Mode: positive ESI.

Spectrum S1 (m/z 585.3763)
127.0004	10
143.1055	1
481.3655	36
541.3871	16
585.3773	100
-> C33H54NaO7+; most likely C33H54O7 as [M+Na]+. No structure assigned. Confidence 0.99. RT 8.2 min.
Assigned peaks: 127.0004: C3H4NaO4+; 481.3655: C30H50NaO3+; 541.3871: C32H54NaO5+ (loss of CO2); 585.3773: C33H54NaO7+ (precursor)

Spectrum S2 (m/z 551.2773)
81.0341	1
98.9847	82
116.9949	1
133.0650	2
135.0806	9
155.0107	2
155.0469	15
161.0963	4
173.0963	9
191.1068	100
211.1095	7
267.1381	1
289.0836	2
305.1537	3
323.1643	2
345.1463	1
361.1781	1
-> C29H44O8P+; most likely C29H43O8P as [M+H]+. No structure assigned. Confidence 0.91. RT 8.1 min.
Assigned peaks: 98.9847: H4O4P+; 135.0806: C9H11O+; 155.0469: C4H12O4P+; 161.0963: C11H13O+; 173.0963: C12H13O+; 191.1068: C12H15O2+; 211.1095: C8H20O4P+
Possible structures for C29H43O8P [M+H]+ (probability): CCCCOP(=O)(OCCCC)OCC(O)COc1ccc(C(C)(C)c2ccc(OCC3CO3)cc2)cc1 (in silico): 0.20; something else: 0.80

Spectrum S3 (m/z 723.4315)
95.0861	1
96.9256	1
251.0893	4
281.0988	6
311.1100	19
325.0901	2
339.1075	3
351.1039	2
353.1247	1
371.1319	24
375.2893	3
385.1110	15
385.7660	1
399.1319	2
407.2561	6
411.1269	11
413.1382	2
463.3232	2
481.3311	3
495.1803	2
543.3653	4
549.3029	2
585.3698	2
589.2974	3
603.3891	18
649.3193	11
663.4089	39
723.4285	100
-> C37H64NaO12+; most likely C37H64O12 as [M+Na]+. No structure assigned. Confidence 0.95. RT 8.1 min.
Assigned peaks: 251.0893: C11H16NaO5+; 281.0988: C12H18NaO6+; 311.1100: C13H20NaO7+; 325.0901: C13H18NaO8+; 339.1075: C16H19O8+; 351.1039: C15H20NaO8+; 371.1319: C15H24NaO9+; 385.1110: C15H22NaO10+; 411.1269: C17H24NaO10+; 481.3311: C29H46NaO4+; 543.3653: C31H52NaO6+; 549.3029: C28H46NaO9+; 663.4089: C35H60NaO10+ (loss of C2H4O2); 723.4285: C37H64NaO12+ (precursor)

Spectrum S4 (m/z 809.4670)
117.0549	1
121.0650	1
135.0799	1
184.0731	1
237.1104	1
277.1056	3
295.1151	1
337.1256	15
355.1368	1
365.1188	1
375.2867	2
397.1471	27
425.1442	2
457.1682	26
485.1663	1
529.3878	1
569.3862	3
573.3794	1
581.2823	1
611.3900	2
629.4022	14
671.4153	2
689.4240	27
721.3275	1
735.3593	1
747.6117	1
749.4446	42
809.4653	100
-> C41H70NaO14+; most likely C41H70O14 as [M+Na]+. No structure assigned. Confidence 0.95. RT 8.2 min.
Assigned peaks: 277.1056: C13H18NaO5+; 337.1256: C15H22NaO7+; 375.2867: C22H40NaO3+; 397.1471: C17H26NaO9+; 457.1682: C19H30NaO11+; 629.4022: C35H58NaO8+; 749.4446: C39H66NaO12+ (loss of C2H4O2); 809.4653: C41H70NaO14+ (precursor)

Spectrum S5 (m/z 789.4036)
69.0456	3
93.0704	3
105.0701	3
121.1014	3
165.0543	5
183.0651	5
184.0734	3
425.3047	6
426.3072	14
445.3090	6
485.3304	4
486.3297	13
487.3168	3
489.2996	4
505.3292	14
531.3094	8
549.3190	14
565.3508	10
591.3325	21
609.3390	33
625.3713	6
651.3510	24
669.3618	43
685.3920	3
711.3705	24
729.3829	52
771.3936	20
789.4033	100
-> The ion is C40H62NaO14+. Confidence 0.90. RT 8.0 min.
Assigned peaks: 93.0704: C7H9+; 105.0701: C8H9+; 121.1014: C9H13+; 165.0543: C9H9O3+; 183.0651: C9H11O4+; 485.3304: C23H49O10+; 486.3297: C28H47NaO5+•; 487.3168: C31H44NaO3+; 489.2996: C30H42NaO4+; 531.3094: C32H44NaO5+; 549.3190: C32H46NaO6+; 591.3325: C34H48NaO7+; 609.3390: C34H50NaO8+; 711.3705: C38H56NaO11+ (loss of C2H6O3); 729.3829: C38H58NaO12+ (loss of C2H4O2); 771.3936: C40H60NaO13+ (loss of H2O); 789.4033: C40H62NaO14+ (precursor)

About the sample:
Sample origin: Betula populifolia
MS platform: Orbitrap Fusion
Sample: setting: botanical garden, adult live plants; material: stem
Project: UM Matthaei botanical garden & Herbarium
